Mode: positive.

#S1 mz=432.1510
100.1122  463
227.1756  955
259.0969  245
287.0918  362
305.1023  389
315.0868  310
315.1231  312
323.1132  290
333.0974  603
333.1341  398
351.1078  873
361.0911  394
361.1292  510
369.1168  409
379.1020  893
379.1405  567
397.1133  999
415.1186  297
Composition C18H26NO11+; not identified further. (p = 0.91). Observed at 169 s.
Peak assignments: 397.1133 = C18H21O10+ loss of H2O + NH3 | 379.1020 = C18H19O9+ loss of 2 H2O + NH3 | 361.0911 = C18H17O8+ loss of H9NO3 | 351.1078 = C17H19O8+ loss of CH7NO3 | 333.0974 = C17H17O7+ loss of CH9NO4 | 323.1132 = C16H19O7+ loss of C2H7NO4 | 315.0868 = C17H15O6+ loss of CH11NO5 | 305.1023 = C16H17O6+ loss of C2H9NO5 | 287.0918 = C16H15O5+ loss of C2H11NO6 | 259.0969 = C15H15O4+ loss of C3H11NO7

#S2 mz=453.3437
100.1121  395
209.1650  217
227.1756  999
Composition C24H45N4O4+; not identified further. (p = 0.91). Observed at 170 s.
Peak assignments: 227.1756 = C12H23N2O2+ | 209.1650 = C12H21N2O+ | 100.1121 = C6H14N+

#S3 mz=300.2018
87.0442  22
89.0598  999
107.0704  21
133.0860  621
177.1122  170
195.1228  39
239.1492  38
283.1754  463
Hexaethylene glycol, OCCOCCOCCOCCOCCOCCO; C12H26O7, [M+NH4]+. No standard was run. Class: Organooxygen compounds. (p = 0.95). Observed at 171 s.
Peak assignments: 283.1754 = C12H27O7+ loss of NH3 | 133.0860 = C6H13O3+ loss of C6H17NO4 | 89.0598 = C4H9O2+
Candidates for C12H26O7 [M+NH4]+, with the chance of each: Hexaethylene glycol, OCCOCCOCCOCCOCCOCCO (0.95) | other (0.05)

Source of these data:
Source given for the study: environmental samples
MS platform: Q Exactive
Study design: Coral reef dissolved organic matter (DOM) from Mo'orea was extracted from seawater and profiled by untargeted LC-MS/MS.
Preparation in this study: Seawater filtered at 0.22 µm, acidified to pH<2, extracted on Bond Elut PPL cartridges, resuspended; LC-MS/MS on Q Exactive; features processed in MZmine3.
Material: seawater DOM (PPL extract)
Method: Q Exactive LC-MS/MS, PPL extract
Setting: coral reef, Mo'orea
Data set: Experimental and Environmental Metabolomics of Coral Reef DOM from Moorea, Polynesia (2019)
